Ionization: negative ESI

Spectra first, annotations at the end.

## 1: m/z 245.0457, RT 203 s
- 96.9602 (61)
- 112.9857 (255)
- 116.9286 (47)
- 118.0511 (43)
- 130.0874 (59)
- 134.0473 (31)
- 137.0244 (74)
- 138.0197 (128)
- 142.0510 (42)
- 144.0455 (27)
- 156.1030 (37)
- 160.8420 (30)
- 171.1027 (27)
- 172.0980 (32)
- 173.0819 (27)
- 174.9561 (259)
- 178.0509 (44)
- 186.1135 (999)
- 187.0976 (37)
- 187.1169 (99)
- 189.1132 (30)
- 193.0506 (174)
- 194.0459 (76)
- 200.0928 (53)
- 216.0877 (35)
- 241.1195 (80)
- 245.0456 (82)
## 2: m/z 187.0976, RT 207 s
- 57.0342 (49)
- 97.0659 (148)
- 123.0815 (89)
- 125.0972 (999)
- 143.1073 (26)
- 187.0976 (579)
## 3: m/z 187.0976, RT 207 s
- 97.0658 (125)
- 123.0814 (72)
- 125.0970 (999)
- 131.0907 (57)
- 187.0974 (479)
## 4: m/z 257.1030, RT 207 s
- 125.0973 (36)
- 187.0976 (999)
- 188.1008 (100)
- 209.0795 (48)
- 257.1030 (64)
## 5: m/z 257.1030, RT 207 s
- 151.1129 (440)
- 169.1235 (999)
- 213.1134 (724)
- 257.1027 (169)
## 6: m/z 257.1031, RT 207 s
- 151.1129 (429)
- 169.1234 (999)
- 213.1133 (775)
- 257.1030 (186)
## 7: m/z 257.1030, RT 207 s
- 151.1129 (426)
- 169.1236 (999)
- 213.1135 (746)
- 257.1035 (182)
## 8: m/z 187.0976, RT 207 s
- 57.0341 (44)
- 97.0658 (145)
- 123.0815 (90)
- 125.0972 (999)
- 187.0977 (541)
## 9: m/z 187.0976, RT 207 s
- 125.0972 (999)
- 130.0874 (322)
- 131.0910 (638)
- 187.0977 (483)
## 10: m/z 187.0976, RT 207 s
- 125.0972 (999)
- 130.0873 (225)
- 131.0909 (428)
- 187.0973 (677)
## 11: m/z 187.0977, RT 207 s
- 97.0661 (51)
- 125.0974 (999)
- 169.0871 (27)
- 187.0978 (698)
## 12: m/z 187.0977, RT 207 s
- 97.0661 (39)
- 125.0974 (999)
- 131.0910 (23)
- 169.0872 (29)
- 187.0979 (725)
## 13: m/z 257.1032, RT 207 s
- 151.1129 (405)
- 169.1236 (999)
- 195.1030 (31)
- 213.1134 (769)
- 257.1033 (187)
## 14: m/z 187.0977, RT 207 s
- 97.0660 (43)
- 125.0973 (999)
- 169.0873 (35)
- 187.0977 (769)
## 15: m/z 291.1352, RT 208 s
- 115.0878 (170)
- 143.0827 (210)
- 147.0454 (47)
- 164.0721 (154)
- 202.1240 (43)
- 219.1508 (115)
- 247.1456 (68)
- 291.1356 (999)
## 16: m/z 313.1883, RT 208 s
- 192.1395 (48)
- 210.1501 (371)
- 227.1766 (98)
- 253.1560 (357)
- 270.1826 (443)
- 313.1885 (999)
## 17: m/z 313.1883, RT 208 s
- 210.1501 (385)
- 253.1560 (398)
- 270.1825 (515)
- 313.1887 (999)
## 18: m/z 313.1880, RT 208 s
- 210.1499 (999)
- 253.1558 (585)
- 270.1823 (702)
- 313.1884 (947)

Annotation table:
1 (245.0457): No confident match or formula.
2 (187.0976): [M-H]-, C9H16O4, O=C(O)CCCCCCCC(=O)O, Azelaic acid [level 2] In shorthand, FA 9:1;O2. May be an in-source fragment of 4.
Fragment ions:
  57.0342: C3H5O-
  97.0659: C6H9O-
  123.0815: C8H11O-
  125.0972: C8H13O-
  143.1073: C8H15O2-
  187.0976: C9H15O4- (precursor)
3 (187.0976): The ion is C9H15O4-.
Fragment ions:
  97.0658: C6H9O-
  123.0814: C8H11O-
  125.0970: C8H13O-
  187.0974: C9H15O4- (precursor)
4 (257.1030): C12H17O6-; most likely C12H18O6 as [M-H]-. No structure assigned. Confidence 0.97.
Fragment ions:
  187.0976: C9H15O4-
  257.1030: C12H17O6- (precursor)
Chance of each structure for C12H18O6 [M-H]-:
  O=C(O)CCCCCCCC(=O)OC1OC2OC12, p=35%
  something else, p=65%
5 (257.1030): C12H17O6-; most likely C12H18O6 as [M-H]-. No structure assigned. Confidence 0.99.
Fragment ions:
  151.1129: C10H15O-
  169.1235: C10H17O2-
  213.1134: C11H17O4-
  257.1027: C12H17O6- (precursor)
6 (257.1031): C12H17O6-; most likely C12H18O6 as [M-H]-. No structure assigned. Confidence 0.99.
Fragment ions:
  151.1129: C10H15O-
  169.1234: C10H17O2-
  213.1133: C11H17O4-
  257.1030: C12H17O6- (precursor)
7 (257.1030): C12H17O6-; most likely C12H18O6 as [M-H]-. No structure assigned.
Fragment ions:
  151.1129: C10H15O-
  169.1236: C10H17O2-
  213.1135: C11H17O4-
  257.1035: C12H17O6- (precursor)
8 (187.0976): Azelaic acid, C9H16O4, [M-H]-, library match (level 2). SMILES O=C(O)CCCCCCCC(=O)O Possibly an in-source product of 4.
Fragment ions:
  57.0341: C3H5O-
  97.0658: C6H9O-
  123.0815: C8H11O-
  125.0972: C8H13O-
  187.0977: C9H15O4- (precursor)
9 (187.0976): The ion is C9H15O4-. Confidence 1.00.
Fragment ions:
  125.0972: C8H13O-
  187.0977: C9H15O4- (precursor)
10 (187.0976): The ion is C9H15O4-.
Fragment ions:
  125.0972: C8H13O-
  187.0973: C9H15O4- (precursor)
11 (187.0977): Level 2: Azelaic acid | C9H16O4 | [M-H]- | O=C(O)CCCCCCCC(=O)O Shorthand FA 9:1;O2.
Fragment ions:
  97.0661: C6H9O-
  125.0974: C8H13O-
  169.0871: C9H13O3-
  187.0978: C9H15O4- (precursor)
12 (187.0977): Neutral formula C9H16O4 ([M-H]-); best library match Azelaic acid, SMILES O=C(O)CCCCCCCC(=O)O. Shorthand FA 9:1;O2. No standard was run, so an isomer is possible.
Fragment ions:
  97.0661: C6H9O-
  125.0974: C8H13O-
  169.0872: C9H13O3-
  187.0979: C9H15O4- (precursor)
13 (257.1032): C12H17O6-; most likely C12H18O6 as [M-H]-. No structure assigned.
Fragment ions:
  151.1129: C10H15O-
  169.1236: C10H17O2-
  213.1134: C11H17O4-
  257.1033: C12H17O6- (precursor)
14 (187.0977): Putatively Azelaic acid (C9H16O4, [M-H]-): C(CCCCC(=O)O)CCC(=O)O A positional isomer or stereoisomer could give the same spectrum.
Fragment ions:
  97.0660: C6H9O-
  125.0973: C8H13O-
  169.0873: C9H13O3-
  187.0977: C9H15O4- (precursor)
15 (291.1352): The ion is C15H19N2O4-. Confidence 1.00.
Fragment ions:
  115.0878: C5H11N2O-
  143.0827: C6H11N2O2-
  147.0454: C9H7O2-
  164.0721: C9H10NO2-
  202.1240: C13H16NO-
  219.1508: C13H19N2O-
  247.1456: C14H19N2O2-
  291.1356: C15H19N2O4- (precursor)
16 (313.1883): C14H25N4O4-; most likely C14H26N4O4 as [M-H]-. No structure assigned.
Fragment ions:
  192.1395: C12H18NO-
  210.1501: C12H20NO2-
  227.1766: C12H23N2O2-
  253.1560: C13H21N2O3-
  270.1826: C13H24N3O3-
  313.1885: C14H25N4O4- (precursor)
Chance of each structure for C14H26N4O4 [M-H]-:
  NC(=O)NC(=O)CCCCCCCCCCC(=O)NC(N)=O (in silico), p=11%
  something else, p=89%
17 (313.1883): C14H25N4O4-; most likely C14H26N4O4 as [M-H]-. No structure assigned. Confidence 0.94.
Fragment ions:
  210.1501: C12H20NO2-
  253.1560: C13H21N2O3-
  270.1825: C13H24N3O3-
  313.1887: C14H25N4O4- (precursor)
Chance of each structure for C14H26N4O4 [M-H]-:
  NC(=O)NC(=O)CCCCCCCCCCC(=O)NC(N)=O (in silico), p=11%
  something else, p=89%
18 (313.1880): C14H25N4O4-; most likely C14H26N4O4 as [M-H]-. No structure assigned. Confidence 0.94.
Fragment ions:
  210.1499: C12H20NO2-
  253.1558: C13H21N2O3-
  270.1823: C13H24N3O3-
  313.1884: C14H25N4O4- (precursor)
Chance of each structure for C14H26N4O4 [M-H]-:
  NC(=O)NC(=O)CCCCCCCCCCC(=O)NC(N)=O (in silico), p=11%
  something else, p=89%
